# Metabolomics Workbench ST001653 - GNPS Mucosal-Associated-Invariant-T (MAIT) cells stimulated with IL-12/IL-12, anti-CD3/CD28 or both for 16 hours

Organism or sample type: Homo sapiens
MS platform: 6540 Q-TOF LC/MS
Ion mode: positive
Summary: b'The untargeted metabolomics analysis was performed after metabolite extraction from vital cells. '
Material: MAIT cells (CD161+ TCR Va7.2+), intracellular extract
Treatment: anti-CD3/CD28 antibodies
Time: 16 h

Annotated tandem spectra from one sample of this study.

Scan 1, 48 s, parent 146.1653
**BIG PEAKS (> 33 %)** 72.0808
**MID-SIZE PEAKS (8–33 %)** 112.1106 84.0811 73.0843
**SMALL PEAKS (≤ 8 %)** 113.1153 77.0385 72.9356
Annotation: spermidine, C7H19N3, [M+H]+, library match (level 2). SMILES NCCCCNCCCN.
Peak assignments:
72.0808 C4H10N+ (loss of C3H10N2)

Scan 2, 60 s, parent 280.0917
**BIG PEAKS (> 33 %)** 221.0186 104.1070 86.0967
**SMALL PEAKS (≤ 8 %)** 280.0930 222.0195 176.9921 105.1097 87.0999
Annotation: C8H20NO6P, seen as [M+Na]+. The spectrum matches Glycero-3-phosphocholine, [O-]P(=O)(OCC[N+](C)(C)C)OCC(O)CO (MSI level 2).
Peak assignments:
280.0930 C8H20NNaO6P+ (precursor)
221.0186 C5H11NaO6P+ (loss of C3H9N)
176.9921 C3H7NaO5P+
104.1070 C5H14NO+ choline
86.0967 C5H12N+

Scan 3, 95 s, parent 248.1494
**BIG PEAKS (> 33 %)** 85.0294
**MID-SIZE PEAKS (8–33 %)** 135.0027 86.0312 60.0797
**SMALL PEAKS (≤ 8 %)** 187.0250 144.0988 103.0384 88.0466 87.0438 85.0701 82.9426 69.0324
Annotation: CAR 4:0;O, C11H21NO5, [M+H]+; acylcarnitine by its class-specific fragments.
Peak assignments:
103.0384 C4H7O3+
87.0438 C4H7O2+
85.0294 C4H5O2+

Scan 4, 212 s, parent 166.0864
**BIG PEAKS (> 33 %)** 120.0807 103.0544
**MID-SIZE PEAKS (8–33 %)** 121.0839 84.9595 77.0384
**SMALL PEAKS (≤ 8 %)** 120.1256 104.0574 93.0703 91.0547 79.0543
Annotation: Phenylalanine, C9H11NO2, [M+H]+, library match (level 2). SMILES NC(Cc1ccccc1)C(=O)O Stereochemistry is not determined. Belongs to Organic acids and derivatives / Carboxylic acids and derivatives.
Peak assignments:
120.0807 C8H10N+ phenylalanine immonium
103.0544 C8H7+ (loss of CH5NO2)
93.0703 C7H9+ (loss of C2H3NO2)
91.0547 C7H7+ benzyl/tropylium
79.0543 C6H7+ (loss of C3H5NO2)
77.0384 C6H5+ phenyl

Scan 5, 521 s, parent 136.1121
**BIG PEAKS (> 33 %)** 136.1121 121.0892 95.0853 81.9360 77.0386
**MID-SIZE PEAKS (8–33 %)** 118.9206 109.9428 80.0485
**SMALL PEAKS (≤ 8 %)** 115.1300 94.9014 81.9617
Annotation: Composition C9H14N+; not identified further. (p = 0.99).
Peak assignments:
136.1121 C9H14N+ (precursor)
121.0892 C8H11N+•
95.0853 C7H11+ (loss of C2H3N)
77.0386 C6H5+ (loss of C3H9N)
